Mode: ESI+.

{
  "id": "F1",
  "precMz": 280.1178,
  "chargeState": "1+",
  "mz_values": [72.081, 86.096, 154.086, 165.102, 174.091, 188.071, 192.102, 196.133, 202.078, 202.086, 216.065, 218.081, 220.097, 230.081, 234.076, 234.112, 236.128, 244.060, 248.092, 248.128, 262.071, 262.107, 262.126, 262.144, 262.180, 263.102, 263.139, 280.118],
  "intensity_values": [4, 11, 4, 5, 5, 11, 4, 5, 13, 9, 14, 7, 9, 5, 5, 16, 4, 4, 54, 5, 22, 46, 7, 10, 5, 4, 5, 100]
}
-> Ion formula C14H18NO5+; adduct and structure open. Confidence 1.00. Eluted at 2.8 min.
Peaks: 280.118 C14H18NO5+ precursor | 262.107 C14H16NO4+ loss of H2O | 248.092 C13H14NO4+ loss of CH4O | 236.128 C13H18NO3+ loss of CO2 | 234.112 C13H16NO3+ loss of CH2O2 | 234.076 C12H12NO4+ loss of C2H6O | 230.081 C13H12NO3+ loss of CH6O2 | 220.097 C12H14NO3+ loss of C2H4O2 | 218.081 C12H12NO3+ loss of C2H6O2 | 216.065 C12H10NO3+ loss of C2H8O2 | 196.133 C11H18NO2+ loss of C3O3 | 192.102 C11H14NO2+ loss of C3H4O3 | 188.071 C11H10NO2+ loss of C3H8O3 | 174.091 C11H12NO+ loss of C3H6O4 | 154.086 C8H12NO2+ loss of C6H6O3 | 86.096 C5H12N+ loss of C9H6O5 | 72.081 C4H10N+

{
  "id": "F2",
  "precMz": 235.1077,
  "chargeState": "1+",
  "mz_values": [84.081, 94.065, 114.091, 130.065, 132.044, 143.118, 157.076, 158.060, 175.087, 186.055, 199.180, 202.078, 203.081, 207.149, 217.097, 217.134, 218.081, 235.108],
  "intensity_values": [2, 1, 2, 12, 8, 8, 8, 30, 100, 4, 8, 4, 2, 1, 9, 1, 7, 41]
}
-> Ion formula C12H15N2O3+; adduct and structure open. Confidence 1.00. Eluted at 2.8 min.
Peaks: 235.108 C12H15N2O3+ precursor | 218.081 C12H12NO3+ loss of NH3 | 217.097 C12H13N2O2+ loss of H2O | 175.087 C10H11N2O+ loss of C2H4O2 | 158.060 C10H8NO+ loss of C2H7NO2 | 157.076 C10H9N2+ loss of C2H6O3 | 132.044 C8H6NO+ loss of C4H9NO2 | 130.065 C9H8N+ loss of C3H7NO3

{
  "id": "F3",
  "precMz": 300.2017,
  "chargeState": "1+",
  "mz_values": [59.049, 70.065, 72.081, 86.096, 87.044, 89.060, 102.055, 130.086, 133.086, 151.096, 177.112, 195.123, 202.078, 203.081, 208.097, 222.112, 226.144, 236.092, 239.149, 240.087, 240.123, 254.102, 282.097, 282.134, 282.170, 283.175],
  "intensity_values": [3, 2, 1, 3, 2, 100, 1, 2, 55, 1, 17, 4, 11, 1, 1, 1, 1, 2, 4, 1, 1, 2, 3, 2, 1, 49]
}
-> [M+NH4]+ of C12H26O7: Hexaethylene glycol, OCCOCCOCCOCCOCCOCCO. Confidence 0.94. Eluted at 2.7 min.
Structure candidates for C12H26O7 [M+NH4]+, most likely first: Hexaethylene glycol, OCCOCCOCCOCCOCCOCCO 0.94 | none of these 0.06
Peaks: 283.175 C12H27O7+ loss of NH3 | 133.086 C6H13O3+ (piece *CCOCCOCCO) | 89.060 C4H9O2+ (piece *CCOCCO)

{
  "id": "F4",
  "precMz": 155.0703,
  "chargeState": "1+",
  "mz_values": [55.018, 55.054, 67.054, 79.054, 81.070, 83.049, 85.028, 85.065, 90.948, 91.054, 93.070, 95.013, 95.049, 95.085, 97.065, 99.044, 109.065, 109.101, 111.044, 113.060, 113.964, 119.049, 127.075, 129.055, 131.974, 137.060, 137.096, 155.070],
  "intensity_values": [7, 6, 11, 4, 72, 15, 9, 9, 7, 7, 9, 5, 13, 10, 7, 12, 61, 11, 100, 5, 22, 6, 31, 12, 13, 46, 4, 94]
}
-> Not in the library, but it fragments like 2-(hydroxymethyl)benzoic acid (O=C(O)c1ccccc1CO) offset by +2.0157 = +H2. Ion C8H11O3+, neutral C8H10O3. The formula is firmer than the structure. Eluted at 2.9 min.
Peaks: 155.070 C8H11O3+ precursor | 137.060 C8H9O2+ loss of H2O | 127.075 C7H11O2+ loss of CO | 113.060 C6H9O2+ loss of C2H2O | 111.044 C6H7O2+ loss of C2H4O | 109.065 C7H9O+ loss of CH2O2 | 99.044 C5H7O2+ loss of C3H4O | 97.065 C6H9O+ loss of C2H2O2 | 95.049 C6H7O+ loss of C2H4O2 | 93.070 C7H9+ loss of CH2O3 | 91.054 C7H7+ loss of CH2O2 + H2O | 85.065 C5H9O+ loss of C3H2O2 | 85.028 C4H5O2+ loss of C4H6O | 83.049 C5H7O+ loss of C3H4O2 | 81.070 C6H9+ loss of C2H2O3 | 79.054 C6H7+ loss of C2H4O3 | 67.054 C5H7+ loss of C3H4O3 | 55.054 C4H7+ loss of C4H4O3 | 55.018 C3H3O+ loss of C5H8O2

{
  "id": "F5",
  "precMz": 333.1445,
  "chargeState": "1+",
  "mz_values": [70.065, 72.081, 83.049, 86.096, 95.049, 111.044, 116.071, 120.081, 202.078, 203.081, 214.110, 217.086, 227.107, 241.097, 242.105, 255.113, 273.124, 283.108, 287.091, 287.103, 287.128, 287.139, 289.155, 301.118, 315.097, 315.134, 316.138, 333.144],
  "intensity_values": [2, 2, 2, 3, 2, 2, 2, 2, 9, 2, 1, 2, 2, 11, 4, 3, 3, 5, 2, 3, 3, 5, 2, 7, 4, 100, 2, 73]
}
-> Ion formula C17H21N2O5+; adduct and structure open. Confidence 1.00. Eluted at 2.8 min.
Peaks: 333.144 C17H21N2O5+ precursor | 315.134 C17H19N2O4+ loss of H2O | 301.118 C16H17N2O4+ loss of CH4O | 287.139 C16H19N2O3+ loss of CH2O2 | 283.108 C16H15N2O3+ loss of CH6O2 | 241.097 C14H13N2O2+ loss of C3H8O3

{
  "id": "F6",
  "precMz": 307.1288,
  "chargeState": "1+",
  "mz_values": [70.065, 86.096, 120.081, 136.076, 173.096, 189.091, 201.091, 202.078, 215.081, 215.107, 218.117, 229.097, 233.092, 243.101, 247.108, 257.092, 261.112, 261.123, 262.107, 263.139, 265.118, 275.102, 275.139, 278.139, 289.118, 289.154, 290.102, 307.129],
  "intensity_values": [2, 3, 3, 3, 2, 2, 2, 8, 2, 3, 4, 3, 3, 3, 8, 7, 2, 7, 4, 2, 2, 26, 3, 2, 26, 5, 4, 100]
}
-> Ion formula C15H19N2O5+; adduct and structure open. Confidence 1.00. Eluted at 2.7 min.
Peaks: 307.129 C15H19N2O5+ precursor | 290.102 C15H16NO5+ loss of NH3 | 289.118 C15H17N2O4+ loss of H2O | 275.102 C14H15N2O4+ loss of CH4O | 265.118 C13H17N2O4+ loss of C2H2O | 263.139 C14H19N2O3+ loss of CO2 | 262.107 C14H16NO4+ loss of CH3NO | 261.123 C14H17N2O3+ loss of CH2O2 | 257.092 C14H13N2O3+ loss of CH6O2 | 247.108 C13H15N2O3+ loss of C2H4O2 | 233.092 C12H13N2O3+ loss of C3H6O2 | 229.097 C13H13N2O2+ loss of C2H6O3 | 218.117 C13H16NO2+ loss of C2H3NO3 | 215.107 C14H15O2+ loss of CH4N2O3 | 215.081 C12H11N2O2+ loss of C3H8O3 | 201.091 C13H13O2+ loss of C2H6N2O3 | 189.091 C12H13O2+ loss of C3H6N2O3 | 173.096 C12H13O+ loss of C3H6N2O4 | 136.076 C8H10NO+ loss of C7H9NO4 | 120.081 C8H10N+ loss of C7H9NO5 | 86.096 C5H12N+ | 70.065 C4H8N+

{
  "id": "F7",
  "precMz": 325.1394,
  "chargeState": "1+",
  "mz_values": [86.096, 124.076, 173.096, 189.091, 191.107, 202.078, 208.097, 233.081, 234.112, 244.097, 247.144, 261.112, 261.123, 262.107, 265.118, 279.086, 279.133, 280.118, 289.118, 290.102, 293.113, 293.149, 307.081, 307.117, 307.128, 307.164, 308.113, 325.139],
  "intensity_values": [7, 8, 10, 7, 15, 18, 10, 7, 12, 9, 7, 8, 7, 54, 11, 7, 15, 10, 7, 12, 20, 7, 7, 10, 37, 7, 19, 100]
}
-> Ion formula C15H21N2O6+; adduct and structure open. Confidence 0.99. Eluted at 2.9 min.
Peaks: 325.139 C15H21N2O6+ precursor | 308.113 C15H18NO6+ loss of NH3 | 307.128 C15H19N2O5+ loss of H2O | 293.113 C14H17N2O5+ loss of CH4O | 290.102 C15H16NO5+ loss of H2O + NH3 | 289.118 C15H17N2O4+ loss of 2 H2O | 280.118 C14H18NO5+ loss of CH3NO | 279.133 C14H19N2O4+ loss of CH2O2 | 279.086 C14H15O6+ loss of CH6N2 | 265.118 C13H17N2O4+ loss of C2H4O2 | 262.107 C14H16NO4+ loss of CH5NO2 | 261.123 C14H17N2O3+ loss of CH2O2 + H2O | 247.144 C14H19N2O2+ loss of CH2O4 | 244.097 C14H14NO3+ loss of CH7NO3 | 234.112 C13H16NO3+ loss of C2H5NO3 | 233.081 C13H13O4+ loss of C2H8N2O2 | 208.097 C11H14NO3+ loss of C4H7NO3 | 191.107 C12H15O2+ loss of C3H6N2O4 | 189.091 C12H13O2+ loss of C3H8N2O4 | 173.096 C12H13O+ loss of C3H8N2O5 | 124.076 C7H10NO+ | 86.096 C5H12N+

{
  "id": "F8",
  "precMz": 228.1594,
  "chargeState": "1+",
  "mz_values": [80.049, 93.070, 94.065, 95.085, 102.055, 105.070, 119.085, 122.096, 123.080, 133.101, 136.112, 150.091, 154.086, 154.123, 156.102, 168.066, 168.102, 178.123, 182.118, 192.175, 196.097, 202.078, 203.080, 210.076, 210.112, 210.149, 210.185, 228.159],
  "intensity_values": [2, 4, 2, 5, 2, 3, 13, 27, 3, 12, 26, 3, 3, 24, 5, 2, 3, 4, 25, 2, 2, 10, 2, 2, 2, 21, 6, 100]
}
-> Ion C12H22NO3+, likely [M+H]+ of C12H21NO3; structure open. Confidence 0.93. Eluted at 2.7 min.
Peaks: 228.159 C12H22NO3+ precursor | 210.149 C12H20NO2+ loss of H2O | 182.118 C10H16NO2+ loss of C2H6O | 178.123 C11H16NO+ loss of CH6O2 | 168.102 C9H14NO2+ loss of C3H8O | 156.102 C8H14NO2+ loss of C4H8O | 154.123 C9H16NO+ loss of C3H6O2 | 154.086 C8H12NO2+ loss of C4H10O | 150.091 C9H12NO+ loss of C3H10O2 | 136.112 C9H14N+ loss of C3H8O3 | 133.101 C10H13+ loss of C2H9NO3 | 122.096 C8H12N+ loss of C4H10O3 | 119.085 C9H11+ loss of C3H11NO3 | 105.070 C8H9+ loss of C4H13NO3 | 102.055 C4H8NO2+ loss of C8H14O | 95.085 C7H11+ loss of C5H11NO3 | 94.065 C6H8N+ loss of C6H14O3 | 93.070 C7H9+ loss of C5H13NO3 | 80.049 C5H6N+ loss of C7H16O3

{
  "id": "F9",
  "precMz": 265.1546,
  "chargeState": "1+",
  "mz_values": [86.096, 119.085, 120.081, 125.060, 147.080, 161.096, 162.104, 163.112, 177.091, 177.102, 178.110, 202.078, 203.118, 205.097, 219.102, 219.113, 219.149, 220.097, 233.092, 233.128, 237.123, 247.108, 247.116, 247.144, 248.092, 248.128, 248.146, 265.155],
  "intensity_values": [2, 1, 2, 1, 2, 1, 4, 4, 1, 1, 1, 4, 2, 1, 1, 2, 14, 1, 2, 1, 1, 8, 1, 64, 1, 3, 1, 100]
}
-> Ion formula C14H21N2O3+; adduct and structure open. Confidence 1.00. Eluted at 2.8 min.
Peaks: 265.155 C14H21N2O3+ precursor | 248.128 C14H18NO3+ loss of NH3 | 247.144 C14H19N2O2+ loss of H2O | 219.149 C13H19N2O+ loss of CH2O2 | 163.112 C11H15O+ loss of C3H6N2O2

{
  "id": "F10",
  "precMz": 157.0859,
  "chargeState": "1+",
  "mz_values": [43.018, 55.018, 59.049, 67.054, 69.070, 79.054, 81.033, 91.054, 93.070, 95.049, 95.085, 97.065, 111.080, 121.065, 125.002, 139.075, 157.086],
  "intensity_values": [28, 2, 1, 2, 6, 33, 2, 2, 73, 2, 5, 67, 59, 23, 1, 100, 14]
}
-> Ion formula C8H13O3+; adduct and structure open. Confidence 1.00. Eluted at 2.7 min.
Peaks: 157.086 C8H13O3+ precursor | 139.075 C8H11O2+ loss of H2O | 121.065 C8H9O+ loss of 2 H2O | 111.080 C7H11O+ loss of CH2O2 | 97.065 C6H9O+ loss of C2H4O2 | 95.085 C7H11+ loss of CH2O3 | 93.070 C7H9+ loss of CH2O2 + H2O | 79.054 C6H7+ loss of C2H6O3 | 69.070 C5H9+ loss of C3H4O3 | 43.018 C2H3O+ loss of C6H10O2

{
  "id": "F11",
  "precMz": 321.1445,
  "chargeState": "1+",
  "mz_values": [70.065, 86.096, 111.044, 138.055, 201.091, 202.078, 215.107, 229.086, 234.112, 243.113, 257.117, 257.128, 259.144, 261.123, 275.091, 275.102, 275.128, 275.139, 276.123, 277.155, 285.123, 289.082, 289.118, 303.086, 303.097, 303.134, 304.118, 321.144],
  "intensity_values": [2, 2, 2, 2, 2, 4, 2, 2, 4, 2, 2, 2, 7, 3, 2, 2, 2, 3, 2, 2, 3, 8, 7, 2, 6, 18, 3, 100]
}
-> Ion formula C16H21N2O5+; adduct and structure open. Confidence 0.99. Eluted at 2.8 min.
Peaks: 321.144 C16H21N2O5+ precursor | 304.118 C16H18NO5+ loss of NH3 | 303.134 C16H19N2O4+ loss of H2O | 289.118 C15H17N2O4+ loss of CH4O | 285.123 C16H17N2O3+ loss of 2 H2O | 277.155 C15H21N2O3+ loss of CO2 | 276.123 C15H18NO4+ loss of CH3NO | 275.139 C15H19N2O3+ loss of CH2O2 | 275.102 C14H15N2O4+ loss of C2H6O | 275.091 C15H15O5+ loss of CH6N2 | 261.123 C14H17N2O3+ loss of C2H4O2 | 259.144 C15H19N2O2+ loss of CH2O3 | 257.128 C15H17N2O2+ loss of CH2O2 + H2O | 243.113 C14H15N2O2+ loss of C2H6O3 | 234.112 C13H16NO3+ loss of C3H5NO2 | 229.086 C14H13O3+ loss of C2H8N2O2 | 215.107 C14H15O2+ loss of C2H6N2O3 | 201.091 C13H13O2+ loss of C3H8N2O3 | 138.055 C7H8NO2+ loss of C9H13NO3 | 111.044 C6H7O2+ | 86.096 C5H12N+ | 70.065 C4H8N+

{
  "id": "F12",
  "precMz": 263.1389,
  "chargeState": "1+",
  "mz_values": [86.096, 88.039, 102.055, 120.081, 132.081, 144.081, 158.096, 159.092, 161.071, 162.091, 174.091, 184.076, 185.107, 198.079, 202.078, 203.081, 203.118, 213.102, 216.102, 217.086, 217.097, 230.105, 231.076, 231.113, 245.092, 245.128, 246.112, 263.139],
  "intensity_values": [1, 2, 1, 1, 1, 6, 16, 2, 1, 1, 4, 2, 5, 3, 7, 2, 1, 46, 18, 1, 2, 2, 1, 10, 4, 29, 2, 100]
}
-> Ion formula C14H19N2O3+; adduct and structure open. Confidence 1.00. Eluted at 2.7 min.
Peaks: 263.139 C14H19N2O3+ precursor | 246.112 C14H16NO3+ loss of NH3 | 245.128 C14H17N2O2+ loss of H2O | 231.113 C13H15N2O2+ loss of CH4O | 216.102 C13H14NO2+ loss of CH5NO | 213.102 C13H13N2O+ loss of CH6O2 | 185.107 C12H13N2+ loss of C2H6O3 | 184.076 C12H10NO+ loss of C2H9NO2 | 174.091 C11H12NO+ loss of C3H7NO2 | 158.096 C11H12N+ loss of C3H7NO3 | 144.081 C10H10N+ loss of C4H9NO3

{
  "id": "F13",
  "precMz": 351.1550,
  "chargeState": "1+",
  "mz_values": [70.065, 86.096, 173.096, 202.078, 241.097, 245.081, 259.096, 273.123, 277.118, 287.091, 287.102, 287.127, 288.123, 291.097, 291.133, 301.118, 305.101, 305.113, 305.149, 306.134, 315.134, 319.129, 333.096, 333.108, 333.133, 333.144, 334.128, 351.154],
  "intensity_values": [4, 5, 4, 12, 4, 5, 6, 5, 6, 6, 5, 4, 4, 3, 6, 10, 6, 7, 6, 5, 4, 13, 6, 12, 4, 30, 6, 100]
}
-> Ion formula C17H23N2O6+; adduct and structure open. Confidence 0.99. Eluted at 2.8 min.
Peaks: 351.154 C17H23N2O6+ precursor | 334.128 C17H20NO6+ loss of NH3 | 333.144 C17H21N2O5+ loss of H2O | 319.129 C16H19N2O5+ loss of CH4O | 315.134 C17H19N2O4+ loss of 2 H2O | 306.134 C16H20NO5+ loss of CH3NO | 305.149 C16H21N2O4+ loss of CH2O2 | 305.113 C15H17N2O5+ loss of C2H6O | 305.101 C16H17O6+ loss of CH6N2 | 301.118 C16H17N2O4+ loss of CH6O2 | 291.133 C15H19N2O4+ loss of C2H4O2 | 291.097 C14H15N2O5+ loss of C3H8O | 288.123 C16H18NO4+ loss of CH5NO2 | 287.102 C15H15N2O4+ loss of C2H8O2 | 287.091 C16H15O5+ loss of CH8N2O | 277.118 C14H17N2O4+ loss of C3H6O2 | 273.123 C15H17N2O3+ loss of C2H6O3 | 259.096 C15H15O4+ loss of C2H8N2O2 | 245.081 C14H13O4+ loss of C3H10N2O2 | 241.097 C14H13N2O2+ loss of C3H10O4 | 173.096 C12H13O+ loss of C5H10N2O5 | 86.096 C5H12N+ | 70.065 C4H8N+

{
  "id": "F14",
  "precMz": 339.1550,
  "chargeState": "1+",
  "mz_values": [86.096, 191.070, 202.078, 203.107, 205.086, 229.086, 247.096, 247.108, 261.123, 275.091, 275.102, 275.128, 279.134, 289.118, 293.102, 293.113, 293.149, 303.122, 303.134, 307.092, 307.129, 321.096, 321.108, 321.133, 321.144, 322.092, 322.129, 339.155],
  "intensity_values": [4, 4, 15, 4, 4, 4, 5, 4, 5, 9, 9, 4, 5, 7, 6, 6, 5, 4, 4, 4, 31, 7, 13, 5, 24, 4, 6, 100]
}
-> Ion formula C16H23N2O6+; adduct and structure open. This ion alone may not settle the call. Confidence 0.97. Eluted at 2.8 min.
Peaks: 339.155 C16H23N2O6+ precursor | 322.129 C16H20NO6+ loss of NH3 | 321.144 C16H21N2O5+ loss of H2O | 307.129 C15H19N2O5+ loss of CH4O | 303.134 C16H19N2O4+ loss of 2 H2O | 293.149 C15H21N2O4+ loss of CH2O2 | 293.113 C14H17N2O5+ loss of C2H6O | 293.102 C15H17O6+ loss of CH6N2 | 289.118 C15H17N2O4+ loss of CH6O2 | 279.134 C14H19N2O4+ loss of C2H4O2 | 275.102 C14H15N2O4+ loss of C2H8O2 | 275.091 C15H15O5+ loss of CH8N2O | 261.123 C14H17N2O3+ loss of C2H6O3 | 247.108 C13H15N2O3+ loss of C3H8O3 | 247.096 C14H15O4+ loss of C2H8N2O2 | 229.086 C14H13O3+ loss of C2H10N2O3 | 205.086 C12H13O3+ loss of C4H10N2O3 | 203.107 C13H15O2+ loss of C3H8N2O4 | 191.070 C11H11O3+ loss of C5H12N2O3 | 86.096 C5H12N+

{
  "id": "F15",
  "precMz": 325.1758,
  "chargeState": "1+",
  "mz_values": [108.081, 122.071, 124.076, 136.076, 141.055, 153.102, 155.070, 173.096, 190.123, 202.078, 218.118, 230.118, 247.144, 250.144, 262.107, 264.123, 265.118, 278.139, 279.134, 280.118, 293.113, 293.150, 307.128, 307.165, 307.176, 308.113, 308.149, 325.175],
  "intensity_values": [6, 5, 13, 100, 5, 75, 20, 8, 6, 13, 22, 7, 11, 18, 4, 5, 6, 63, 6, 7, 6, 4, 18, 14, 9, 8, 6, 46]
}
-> Ion formula C16H25N2O5+; adduct and structure open. Confidence 0.98. Eluted at 2.8 min.
Peaks: 325.175 C16H25N2O5+ precursor | 308.149 C16H22NO5+ loss of NH3 | 307.165 C16H23N2O4+ loss of H2O | 293.150 C15H21N2O4+ loss of CH4O | 280.118 C14H18NO5+ loss of C2H7N | 279.134 C14H19N2O4+ loss of C2H6O | 278.139 C15H20NO4+ loss of CH5NO | 265.118 C13H17N2O4+ loss of C3H8O | 264.123 C14H18NO4+ loss of C2H7NO | 262.107 C14H16NO4+ loss of C2H9NO | 250.144 C14H20NO3+ loss of C2H5NO2 | 247.144 C14H19N2O2+ loss of C2H6O3 | 230.118 C14H16NO2+ loss of C2H9NO3 | 218.118 C13H16NO2+ loss of C3H9NO3 | 190.123 C12H16NO+ loss of C4H9NO4 | 173.096 C12H13O+ loss of C4H12N2O4 | 155.070 C8H11O3+ loss of C8H14N2O2 | 153.102 C8H13N2O+ loss of C8H12O4 | 141.055 C7H9O3+ loss of C9H16N2O2 | 136.076 C8H10NO+ loss of C8H15NO4 | 124.076 C7H10NO+ | 108.081 C7H10N+

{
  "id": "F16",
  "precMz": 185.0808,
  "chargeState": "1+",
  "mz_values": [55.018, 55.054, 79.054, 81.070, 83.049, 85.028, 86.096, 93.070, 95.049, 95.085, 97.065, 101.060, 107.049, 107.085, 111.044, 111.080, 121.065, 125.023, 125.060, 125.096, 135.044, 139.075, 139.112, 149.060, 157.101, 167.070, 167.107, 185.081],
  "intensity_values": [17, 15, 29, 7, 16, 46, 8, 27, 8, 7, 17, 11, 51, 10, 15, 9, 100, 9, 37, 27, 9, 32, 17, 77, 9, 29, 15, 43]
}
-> Ion formula C9H13O4+; adduct and structure open. Confidence 1.00. Eluted at 2.7 min.
Peaks: 185.081 C9H13O4+ precursor | 167.070 C9H11O3+ loss of H2O | 149.060 C9H9O2+ loss of 2 H2O | 139.075 C8H11O2+ loss of CH2O2 | 135.044 C8H7O2+ loss of CH6O2 | 125.060 C7H9O2+ loss of C2H4O2 | 125.023 C6H5O3+ loss of C3H8O | 121.065 C8H9O+ loss of CH2O2 + H2O | 111.080 C7H11O+ loss of C2H2O3 | 111.044 C6H7O2+ loss of C3H6O2 | 107.085 C8H11+ loss of CH2O4 | 107.049 C7H7O+ loss of C2H6O3 | 101.060 C5H9O2+ loss of C4H4O2 | 97.065 C6H9O+ loss of C3H4O3 | 95.085 C7H11+ loss of C2H2O4 | 95.049 C6H7O+ loss of C3H6O3 | 93.070 C7H9+ loss of C2H4O4 | 85.028 C4H5O2+ loss of C5H8O2 | 83.049 C5H7O+ loss of C4H6O3 | 81.070 C6H9+ loss of C3H4O4 | 79.054 C6H7+ loss of C3H6O4 | 55.054 C4H7+ loss of C5H6O4 | 55.018 C3H3O+ loss of C6H10O3

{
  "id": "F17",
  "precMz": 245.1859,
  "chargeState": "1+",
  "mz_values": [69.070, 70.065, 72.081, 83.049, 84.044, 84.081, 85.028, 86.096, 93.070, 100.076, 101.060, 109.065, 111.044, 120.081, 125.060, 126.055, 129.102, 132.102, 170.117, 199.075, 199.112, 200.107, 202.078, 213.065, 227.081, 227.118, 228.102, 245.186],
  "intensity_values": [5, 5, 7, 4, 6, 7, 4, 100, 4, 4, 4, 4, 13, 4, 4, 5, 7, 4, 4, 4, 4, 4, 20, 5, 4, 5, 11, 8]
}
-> Ion C12H25N2O3+, likely [M+H]+ of C12H24N2O3; structure open. Likely class: Carboxylic acids and derivatives. Confidence 0.97. Eluted at 2.9 min.
Peaks: 245.186 C12H25N2O3+ precursor | 129.102 C6H13N2O+ loss of C6H12O2 | 126.055 C6H8NO2+ loss of C6H17NO | 111.044 C6H7O2+ loss of C6H18N2O | 86.096 C5H12N+ loss of C7H13NO3 | 84.081 C5H10N+ loss of C7H15NO3 | 84.044 C4H6NO+ loss of C8H19NO2 | 72.081 C4H10N+ loss of C8H15NO3 | 70.065 C4H8N+ loss of C8H17NO3 | 69.070 C5H9+ loss of C7H16N2O3

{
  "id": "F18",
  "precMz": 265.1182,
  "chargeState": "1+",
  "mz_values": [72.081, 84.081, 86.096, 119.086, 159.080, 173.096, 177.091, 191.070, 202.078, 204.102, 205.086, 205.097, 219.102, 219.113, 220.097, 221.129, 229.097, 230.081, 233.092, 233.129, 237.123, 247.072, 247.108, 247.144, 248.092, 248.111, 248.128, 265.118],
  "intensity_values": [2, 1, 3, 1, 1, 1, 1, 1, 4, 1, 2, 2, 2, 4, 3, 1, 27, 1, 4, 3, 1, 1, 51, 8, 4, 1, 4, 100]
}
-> Ion formula C13H17N2O4+; adduct and structure open. Confidence 1.00. Eluted at 2.6 min.
Peaks: 265.118 C13H17N2O4+ precursor | 248.092 C13H14NO4+ loss of NH3 | 247.108 C13H15N2O3+ loss of H2O | 233.092 C12H13N2O3+ loss of CH4O | 229.097 C13H13N2O2+ loss of 2 H2O | 220.097 C12H14NO3+ loss of CH3NO | 219.113 C12H15N2O2+ loss of CH2O2 | 205.097 C11H13N2O2+ loss of C2H4O2 | 86.096 C5H12N+ loss of C8H5NO4

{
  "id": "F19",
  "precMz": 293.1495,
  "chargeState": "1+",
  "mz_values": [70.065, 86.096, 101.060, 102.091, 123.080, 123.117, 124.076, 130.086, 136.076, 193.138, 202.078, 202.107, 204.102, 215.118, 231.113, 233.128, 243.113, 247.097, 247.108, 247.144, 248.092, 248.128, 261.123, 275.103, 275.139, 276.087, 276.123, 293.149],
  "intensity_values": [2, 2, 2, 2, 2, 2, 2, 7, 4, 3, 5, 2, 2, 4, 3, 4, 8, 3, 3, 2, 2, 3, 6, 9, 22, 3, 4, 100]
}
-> Ion formula C15H21N2O4+; adduct and structure open. May be an in-source fragment. Confidence 0.97. Eluted at 2.8 min.
Peaks: 293.149 C15H21N2O4+ precursor | 276.123 C15H18NO4+ loss of NH3 | 275.139 C15H19N2O3+ loss of H2O | 261.123 C14H17N2O3+ loss of CH4O | 248.128 C14H18NO3+ loss of CH3NO | 248.092 C13H14NO4+ loss of C2H7N | 247.144 C14H19N2O2+ loss of CH2O2 | 247.108 C13H15N2O3+ loss of C2H6O | 247.097 C14H15O4+ loss of CH6N2 | 243.113 C14H15N2O2+ loss of CH6O2 | 233.128 C13H17N2O2+ loss of C2H4O2 | 231.113 C13H15N2O2+ loss of C2H6O2 | 215.118 C13H15N2O+ loss of C2H6O3 | 204.102 C12H14NO2+ loss of C3H7NO2 | 202.107 C9H16NO4+ loss of C6H5N | 136.076 C8H10NO+ loss of C7H11NO3 | 130.086 C6H12NO2+ loss of C9H9NO2 | 124.076 C7H10NO+ loss of C8H11NO3 | 123.117 C9H15+ loss of C6H6N2O4 | 102.091 C5H12NO+ loss of C10H9NO3 | 101.060 C5H9O2+ loss of C10H12N2O2 | 86.096 C5H12N+ | 70.065 C4H8N+

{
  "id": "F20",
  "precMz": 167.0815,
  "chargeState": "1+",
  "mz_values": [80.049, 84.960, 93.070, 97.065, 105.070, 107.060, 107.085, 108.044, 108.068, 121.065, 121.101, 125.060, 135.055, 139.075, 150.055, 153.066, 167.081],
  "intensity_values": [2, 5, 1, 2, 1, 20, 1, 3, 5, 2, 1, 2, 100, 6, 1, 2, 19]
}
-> Ion C8H11N2O2+, likely [M+H]+ of C8H10N2O2; structure open. Confidence 0.99. Eluted at 2.9 min.
Peaks: 167.081 C8H11N2O2+ precursor | 135.055 C7H7N2O+ loss of CH4O | 107.060 C6H7N2+ loss of C2H4O2

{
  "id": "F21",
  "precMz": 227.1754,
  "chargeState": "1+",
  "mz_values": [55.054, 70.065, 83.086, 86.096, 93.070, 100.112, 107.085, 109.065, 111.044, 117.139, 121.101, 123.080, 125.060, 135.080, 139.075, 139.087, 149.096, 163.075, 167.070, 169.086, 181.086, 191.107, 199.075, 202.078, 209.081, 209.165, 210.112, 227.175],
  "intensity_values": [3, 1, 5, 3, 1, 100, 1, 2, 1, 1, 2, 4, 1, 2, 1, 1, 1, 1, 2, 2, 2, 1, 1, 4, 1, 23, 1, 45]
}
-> Ion formula C12H23N2O2+; adduct and structure open. Confidence 1.00. Eluted at 2.8 min.
Peaks: 227.175 C12H23N2O2+ precursor | 209.165 C12H21N2O+ loss of H2O | 100.112 C6H14N+ loss of C6H9NO2 | 83.086 C6H11+ loss of C6H12N2O2

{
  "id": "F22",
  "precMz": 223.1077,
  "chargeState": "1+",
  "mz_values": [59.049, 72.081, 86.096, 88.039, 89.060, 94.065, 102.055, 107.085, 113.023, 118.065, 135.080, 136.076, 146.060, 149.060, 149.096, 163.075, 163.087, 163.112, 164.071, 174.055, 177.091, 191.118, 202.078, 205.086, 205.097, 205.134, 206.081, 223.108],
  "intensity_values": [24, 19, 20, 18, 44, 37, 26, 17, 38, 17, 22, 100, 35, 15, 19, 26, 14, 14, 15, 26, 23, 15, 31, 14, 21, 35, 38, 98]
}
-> Ion C11H15N2O3+, likely [M+H]+ of C11H14N2O3; structure open. Confidence 0.91. Eluted at 2.9 min.
Structure candidates for C11H14N2O3 [M+H]+, most likely first: methyl 2-amino-4-(2-aminophenyl)-4-oxobutanoate, COC(=O)C(N)CC(=O)c1ccccc1N (in silico) 0.22 | none of these 0.78
Peaks: 223.108 C11H15N2O3+ precursor | 206.081 C11H12NO3+ loss of NH3 | 205.097 C11H13N2O2+ loss of H2O | 174.055 C10H8NO2+ loss of CH7NO | 164.071 C9H10NO2+ loss of C2H5NO | 163.087 C9H11N2O+ loss of C2H4O2 | 163.075 C10H11O2+ loss of CH4N2O | 149.096 C10H13O+ loss of CH2N2O2 | 149.060 C9H9O2+ loss of C2H6N2O | 146.060 C9H8NO+ loss of C2H7NO2 | 136.076 C8H10NO+ loss of C3H5NO2 | 135.080 C9H11O+ loss of C2H4N2O2 | 118.065 C8H8N+ loss of C3H7NO3 | 113.023 C5H5O3+ loss of C6H10N2 | 107.085 C8H11+ loss of C3H4N2O3 | 102.055 C4H8NO2+ loss of C7H7NO | 94.065 C6H8N+ loss of C5H7NO3 | 88.039 C3H6NO2+ loss of C8H9NO | 86.096 C5H12N+ loss of C6H3NO3 | 72.081 C4H10N+ loss of C7H5NO3 | 59.049 C3H7O+ loss of C8H8N2O2

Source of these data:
Acquired on: Orbitrap Exploris 120
Study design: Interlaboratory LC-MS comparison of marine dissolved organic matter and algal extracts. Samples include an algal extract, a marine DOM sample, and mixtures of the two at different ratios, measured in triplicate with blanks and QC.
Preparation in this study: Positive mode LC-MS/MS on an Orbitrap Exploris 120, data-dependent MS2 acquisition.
This injection: method: positive mode, MS2, Orbitrap Exploris 120; material: algal extract mixed with marine dissolved organic matter
Dataset: DOM Interlab LCMS Study - Lab 19
